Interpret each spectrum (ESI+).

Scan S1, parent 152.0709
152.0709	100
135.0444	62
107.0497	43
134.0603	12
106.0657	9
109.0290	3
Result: Ion formula C8H10NO2+; adduct and structure open. Confidence 1.00. RT 1.1 min.

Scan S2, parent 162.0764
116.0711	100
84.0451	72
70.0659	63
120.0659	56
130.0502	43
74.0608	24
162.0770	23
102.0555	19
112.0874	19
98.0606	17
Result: C6H12NO4+; most likely C6H11NO4 as [M+H]+. No structure assigned. Confidence 0.97. RT 0.9 min.
Chance of each structure for C6H11NO4 [M+H]+: Glutamic acid gamma methyl ester, COC(=O)CCC(N)C(=O)O, p=0.07; N-acetyl-threonine, CC(=O)NC(C(=O)O)C(C)O, p=0.05; O-acetyl-threonine, CC(=O)OC(C)C(N)C(=O)O, p=0.05; none of these, p=0.83

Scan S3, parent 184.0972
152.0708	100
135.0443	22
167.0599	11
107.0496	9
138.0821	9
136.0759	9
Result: C9H14NO3+; most likely C9H13NO3 as [M+H]+. No structure assigned. Confidence 0.91. RT 1.2 min.
Chance of each structure for C9H13NO3 [M+H]+: Ginkgotoxin, COCc1c(CO)cnc(C)c1O, p=0.17; 4-[(1R)-2-amino-1-methoxyethyl]benzene-1,2-diol, COC(CN)c1ccc(O)c(O)c1, p=0.03; none of these, p=0.80

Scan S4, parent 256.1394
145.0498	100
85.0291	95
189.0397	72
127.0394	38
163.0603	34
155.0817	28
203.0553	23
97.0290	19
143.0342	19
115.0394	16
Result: C9H22NO7+; most likely C9H18O7 as [M+NH4]+. No structure assigned. Confidence 0.99. RT 1.1 min.

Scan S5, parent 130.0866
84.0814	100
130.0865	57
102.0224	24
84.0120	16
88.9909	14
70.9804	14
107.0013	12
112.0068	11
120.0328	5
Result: Ion formula C6H12NO2+; adduct and structure open. Possibly formed in the source. Confidence 1.00. RT 0.7 min.

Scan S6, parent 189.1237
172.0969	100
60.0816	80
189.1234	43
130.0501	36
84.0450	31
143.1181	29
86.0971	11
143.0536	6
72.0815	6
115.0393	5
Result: C8H17N2O3+; most likely C8H16N2O3 as [M+H]+. No structure assigned. Class: Carboxylic acids and derivatives. Confidence 0.93. RT 1.2 min.
Chance of each structure for C8H16N2O3 [M+H]+: CC(C)NC(=O)CCC(N)C(=O)O, p=0.21; 2-amino-5-oxo-5-(propylamino)pentanoic acid, CCCNC(=O)CCC(N)C(=O)O, p=0.10; none of these, p=0.69

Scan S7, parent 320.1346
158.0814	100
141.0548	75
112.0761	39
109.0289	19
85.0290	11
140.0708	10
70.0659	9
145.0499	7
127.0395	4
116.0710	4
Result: Ion formula C13H22NO8+; adduct and structure open. Confidence 1.00. RT 1.8 min.

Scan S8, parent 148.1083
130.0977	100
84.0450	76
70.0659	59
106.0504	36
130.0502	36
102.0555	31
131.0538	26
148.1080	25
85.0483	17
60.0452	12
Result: Ion formula C5H14N3O2+; adduct and structure open. Confidence 0.97. RT 1.1 min.
Chance of each structure for C5H13N3O2 [M+H]+: 2-(4,4-dihydroxybutyl)guanidine, NC(N)=NCCCC(O)O, p=0.15; 2-amino-5-hydrazinylpentanoic acid, NNCCCC(N)C(=O)O, p=0.07; none of these, p=0.78

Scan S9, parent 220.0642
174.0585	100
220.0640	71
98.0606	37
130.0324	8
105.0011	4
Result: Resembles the [M+H]+ spectrum of a known compound (CC12CCC(=O)N1C(C(=O)O)CS2, m/z 202.0532); the precursor differs by +H2O. Ion formula C8H14NO4S+. The formula is firmer than the structure. RT 1.8 min.

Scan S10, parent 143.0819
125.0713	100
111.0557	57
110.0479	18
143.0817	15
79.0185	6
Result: C6H11N2O2+; most likely C6H10N2O2 as [M+H]+. No structure assigned. Confidence 0.94. RT 1.0 min.
Chance of each structure for C6H10N2O2 [M+H]+: 2-(1H-imidazol-5-yl)-1-methoxyethanol, COC(O)Cc1cnc[nH]1, p=0.30; none of these, p=0.70

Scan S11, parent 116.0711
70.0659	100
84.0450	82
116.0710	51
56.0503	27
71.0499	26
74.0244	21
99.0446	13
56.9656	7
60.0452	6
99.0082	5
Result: Ion formula C5H10NO2+; adduct and structure open. Possibly formed in the source. Confidence 1.00. RT 1.0 min.

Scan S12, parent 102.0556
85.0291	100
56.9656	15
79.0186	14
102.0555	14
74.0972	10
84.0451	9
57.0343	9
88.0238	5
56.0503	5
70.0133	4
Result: Ion formula C4H8NO2+; adduct and structure open. Confidence 0.92. RT 1.0 min.

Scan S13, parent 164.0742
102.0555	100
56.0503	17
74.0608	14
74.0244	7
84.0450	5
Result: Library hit: S-methylmethionine; C6H14NO2S; [M]+; C[S+](C)CCC(N)C(=O)O. Isomers are not excluded. RT 0.7 min.

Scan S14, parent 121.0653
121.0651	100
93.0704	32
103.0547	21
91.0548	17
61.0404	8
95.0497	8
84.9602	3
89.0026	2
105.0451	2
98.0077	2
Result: Ion formula C8H9O+; adduct and structure open. Confidence 1.00. RT 1.3 min.

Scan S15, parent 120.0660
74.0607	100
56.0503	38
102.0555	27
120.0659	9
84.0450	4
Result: C4H10NO3+; most likely C4H9NO3 as [M+H]+. No structure assigned. Class: Carboxylic acids and derivatives. Confidence 1.00. RT 0.8 min.
Chance of each structure for C4H9NO3 [M+H]+: threonine, CC(O)C(N)C(=O)O, p=0.16; none of these, p=0.84

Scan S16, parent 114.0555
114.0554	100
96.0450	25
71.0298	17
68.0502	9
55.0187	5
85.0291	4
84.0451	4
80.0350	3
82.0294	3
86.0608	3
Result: Ion formula C5H8NO2+; adduct and structure open. Confidence 0.99. RT 0.9 min.

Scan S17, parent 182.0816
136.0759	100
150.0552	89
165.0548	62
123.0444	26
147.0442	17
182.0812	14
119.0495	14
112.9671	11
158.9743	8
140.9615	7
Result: Ion formula C9H12NO3+; adduct and structure open. Confidence 1.00. RT 1.3 min.

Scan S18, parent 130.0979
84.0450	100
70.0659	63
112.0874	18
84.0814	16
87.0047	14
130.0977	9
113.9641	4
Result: Ion formula C5H12N3O+; adduct and structure open. Possibly formed in the source. Confidence 0.98. RT 0.9 min.

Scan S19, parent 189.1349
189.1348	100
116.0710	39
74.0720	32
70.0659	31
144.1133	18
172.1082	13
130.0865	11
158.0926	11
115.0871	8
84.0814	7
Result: C7H16N4O2, seen as [M+H]+. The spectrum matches Targinine, CNC(=N)NCCCC(N)C(=O)O (MSI level 2). RT 0.8 min.

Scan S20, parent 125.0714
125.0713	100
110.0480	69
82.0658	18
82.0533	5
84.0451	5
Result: C6H9N2O+; most likely C6H8N2O as [M+H]+. No structure assigned. Confidence 0.95. RT 0.9 min.
Chance of each structure for C6H8N2O [M+H]+: 2-methoxy-3-methylpyrazine, COc1nccnc1C, p=0.10; none of these, p=0.90

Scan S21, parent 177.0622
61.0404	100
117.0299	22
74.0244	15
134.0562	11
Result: Putatively Allantoic acid (C4H8N4O4, [M+H]+): C(=O)(O)C(NC(=N)O)NC(=N)O. RT 0.9 min.

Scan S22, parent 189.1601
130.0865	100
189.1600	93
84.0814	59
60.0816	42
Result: Ion formula C9H21N2O2+; adduct and structure open. Confidence 1.00. RT 0.7 min.

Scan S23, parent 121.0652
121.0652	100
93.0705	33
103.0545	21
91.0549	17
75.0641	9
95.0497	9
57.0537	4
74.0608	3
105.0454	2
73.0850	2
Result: Ion formula C8H9O+; adduct and structure open. Confidence 1.00. RT 0.9 min.

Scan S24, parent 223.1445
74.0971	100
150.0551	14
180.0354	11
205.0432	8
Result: Ion formula C12H19N2O2+; adduct and structure open. Confidence 0.96. RT 1.4 min.

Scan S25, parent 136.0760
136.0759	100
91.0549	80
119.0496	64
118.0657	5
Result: Ion formula C8H10NO+; adduct and structure open. Possibly formed in the source. Confidence 1.00. RT 1.2 min.

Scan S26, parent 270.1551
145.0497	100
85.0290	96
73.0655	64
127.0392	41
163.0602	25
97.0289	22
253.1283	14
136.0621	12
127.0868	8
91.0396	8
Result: C10H24NO7+; most likely C10H20O7 as [M+NH4]+. No structure assigned. Confidence 0.98. RT 1.3 min.
Chance of each structure for C10H20O7 [M+NH4]+: 2,3-Butanediol glucoside, CC(O)C(C)OC1OC(CO)C(O)C(O)C1O, p=0.08; 2-(3-hydroxybutoxy)-6-(hydroxymethyl)oxane-3,4,5-triol, CC(O)CCOC1OC(CO)C(O)C(O)C1O, p=0.05; none of these, p=0.87

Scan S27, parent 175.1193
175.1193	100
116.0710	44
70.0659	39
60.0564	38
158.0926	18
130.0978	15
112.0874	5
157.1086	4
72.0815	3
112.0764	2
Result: Putatively Arginine (C6H14N4O2, [M+H]+): N=C(N)NCCCC(N)C(=O)O. RT 1.0 min.

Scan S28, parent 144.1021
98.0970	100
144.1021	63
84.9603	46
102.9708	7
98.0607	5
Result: Ion formula C7H14NO2+; adduct and structure open. Confidence 1.00. RT 1.2 min.

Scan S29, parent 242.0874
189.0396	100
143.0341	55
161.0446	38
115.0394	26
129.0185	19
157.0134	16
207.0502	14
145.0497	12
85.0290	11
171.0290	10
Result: C7H16NO8+; most likely C7H12O8 as [M+NH4]+. No structure assigned. Confidence 0.98. RT 1.0 min.
Chance of each structure for C7H12O8 [M+NH4]+: 2,3,5-trihydroxy-4-methoxyhexanedioic acid, COC(C(O)C(=O)O)C(O)C(O)C(=O)O, p=0.07; 3,4,5,6-tetrahydroxy-4-methoxyoxane-2-carboxylic acid, COC1(O)C(O)C(O)OC(C(=O)O)C1O, p=0.04; 3,4,5,6-tetrahydroxy-3-methoxyoxane-2-carboxylic acid, COC1(O)C(C(=O)O)OC(O)C(O)C1O, p=0.04; 2,3,4-trihydroxy-5-methoxyhexanedioic acid, COC(C(=O)O)C(O)C(O)C(O)C(=O)O (in silico), p=0.03; none of these, p=0.82

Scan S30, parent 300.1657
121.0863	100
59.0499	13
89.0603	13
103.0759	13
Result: C11H26NO8+; most likely C11H22O8 as [M+NH4]+. No structure assigned. Confidence 0.99. RT 1.7 min.
Chance of each structure for C11H22O8 [M+NH4]+: COCCOCCOC1OC(CO)C(O)C(O)C1O (in silico), p=0.18; none of these, p=0.82

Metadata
Organism: Piper methysticum
MS platform: Q Exactive
Material: leaf
Strain: Honokane
Study: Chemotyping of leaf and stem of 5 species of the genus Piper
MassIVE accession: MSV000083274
